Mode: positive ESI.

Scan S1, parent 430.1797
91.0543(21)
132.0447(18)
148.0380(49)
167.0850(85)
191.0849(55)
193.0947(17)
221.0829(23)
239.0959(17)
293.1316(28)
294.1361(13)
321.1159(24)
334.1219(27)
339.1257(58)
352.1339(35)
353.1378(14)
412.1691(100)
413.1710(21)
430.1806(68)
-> Formula only (level 4): C22H27N3O4S, [M+H]+. RT = 5.6 min.
Annotated peaks: 430.1806 C22H28N3O4S+ precursor | 412.1691 C22H26N3O3S+ | 352.1339 C21H22NO2S+ | 339.1257 C20H21NO2S+• | 321.1159 C20H19NOS+• | 293.1316 C15H21N2O2S+ | 239.0959 C12H17NO2S+• | 221.0829 C9H17O4S+ | 148.0380 C8H6NO2+ | 132.0447 C8H6NO+ | 91.0543 C7H7+

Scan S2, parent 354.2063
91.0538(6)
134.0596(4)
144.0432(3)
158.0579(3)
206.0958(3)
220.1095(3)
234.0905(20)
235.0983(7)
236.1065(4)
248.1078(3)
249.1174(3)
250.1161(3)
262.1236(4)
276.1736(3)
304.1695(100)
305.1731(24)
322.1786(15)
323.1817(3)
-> Ion formula C22H28NO3+; adduct and structure open. RT = 5.6 min.
Annotated peaks: 322.1786 C21H24NO2+ | 304.1695 C21H22NO+ | 91.0538 C7H7+

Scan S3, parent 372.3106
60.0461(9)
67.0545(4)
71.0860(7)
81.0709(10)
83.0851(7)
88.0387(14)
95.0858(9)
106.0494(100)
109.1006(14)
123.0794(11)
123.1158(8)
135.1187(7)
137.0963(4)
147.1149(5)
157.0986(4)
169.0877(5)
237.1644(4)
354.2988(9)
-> Ion formula C21H42NO4+; adduct and structure open. RT = 5.9 min.
Annotated peaks: 354.2988 C21H40NO3+ | 137.0963 C9H13O+ | 123.1158 C9H15+ | 109.1006 C8H13+ | 106.0494 C3H8NO3+ | 95.0858 C7H11+ | 88.0387 C3H6NO2+ | 83.0851 C6H11+ | 71.0860 C5H11+ | 67.0545 C5H7+

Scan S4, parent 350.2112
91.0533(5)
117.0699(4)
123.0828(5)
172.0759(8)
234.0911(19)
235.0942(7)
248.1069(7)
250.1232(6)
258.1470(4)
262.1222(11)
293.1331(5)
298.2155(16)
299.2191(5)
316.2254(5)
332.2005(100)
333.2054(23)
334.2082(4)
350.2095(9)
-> Ion formula probably C23H28NO2+. RT = 6.0 min.
Annotated peaks: 350.2095 C23H28NO2+ precursor | 332.2005 C23H26NO+ | 262.1222 C18H16NO+ | 248.1069 C17H14NO+ | 234.0911 C16H12NO+ | 172.0759 C11H10NO+ | 117.0699 C9H9+ | 91.0533 C7H7+

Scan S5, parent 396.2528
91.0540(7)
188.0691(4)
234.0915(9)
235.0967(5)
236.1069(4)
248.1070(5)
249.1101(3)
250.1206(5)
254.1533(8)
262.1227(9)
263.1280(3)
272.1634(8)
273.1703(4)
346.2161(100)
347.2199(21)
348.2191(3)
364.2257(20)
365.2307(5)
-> Ion C25H34NO3+, likely [M+H]+ of C25H33NO3; structure open. RT = 6.2 min.
Annotated peaks: 364.2257 C24H30NO2+ | 346.2161 C24H28NO+ | 272.1634 C17H22NO2+ | 254.1533 C17H20NO+ | 250.1206 C17H16NO+ | 91.0540 C7H7+

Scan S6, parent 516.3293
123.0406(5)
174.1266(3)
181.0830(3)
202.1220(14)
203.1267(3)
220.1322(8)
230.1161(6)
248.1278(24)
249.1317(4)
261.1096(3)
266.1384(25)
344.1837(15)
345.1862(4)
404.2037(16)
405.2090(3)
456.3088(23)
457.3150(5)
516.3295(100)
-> Ion C28H47NNaO6+, likely [M+Na]+ of C28H47NO6; structure open. RT = 6.3 min.
Annotated peaks: 516.3295 C28H47NNaO6+ precursor | 404.2037 C20H31NNaO6+ | 344.1837 C18H27NNaO4+ | 266.1384 C14H20NO4+ | 261.1096 C13H18NaO4+ | 248.1278 C14H18NO3+ | 230.1161 C14H16NO2+ | 220.1322 C13H18NO2+ | 202.1220 C13H16NO+ | 181.0830 C8H14NaO3+ | 174.1266 C12H16N+

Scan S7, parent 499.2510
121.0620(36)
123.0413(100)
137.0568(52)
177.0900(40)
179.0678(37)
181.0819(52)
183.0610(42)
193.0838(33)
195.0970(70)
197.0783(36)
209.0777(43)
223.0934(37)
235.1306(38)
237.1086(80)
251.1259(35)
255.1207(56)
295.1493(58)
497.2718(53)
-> Not annotated. RT = 7.4 min

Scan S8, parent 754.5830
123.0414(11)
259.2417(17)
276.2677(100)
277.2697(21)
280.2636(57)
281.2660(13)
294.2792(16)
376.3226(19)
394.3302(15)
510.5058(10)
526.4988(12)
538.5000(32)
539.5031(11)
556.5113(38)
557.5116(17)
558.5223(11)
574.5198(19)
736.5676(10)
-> Ion C43H80NO9+, likely [M+H]+ of C43H79NO9; structure open. RT = 7.4 min.
Annotated peaks: 736.5676 C43H78NO8+ | 574.5198 C37H68NO3+ | 558.5223 C37H68NO2+ | 557.5116 C34H69O5+ | 526.4988 C36H64NO+ | 394.3302 C24H44NO3+ | 294.2792 C19H36NO+ | 280.2636 C18H34NO+ | 276.2677 C19H34N+ | 259.2417 C19H31+

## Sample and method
Organism or sample type: Volutella ciliata
Instrument: impact HD
Preparation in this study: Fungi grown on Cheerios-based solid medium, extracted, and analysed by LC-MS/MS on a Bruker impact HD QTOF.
Material: fungal culture extract
Medium: Cheerios-based medium
Dataset: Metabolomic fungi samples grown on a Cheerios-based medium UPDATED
Tags: Metabolomic, fungi, Microbes, Cheerios
MassIVE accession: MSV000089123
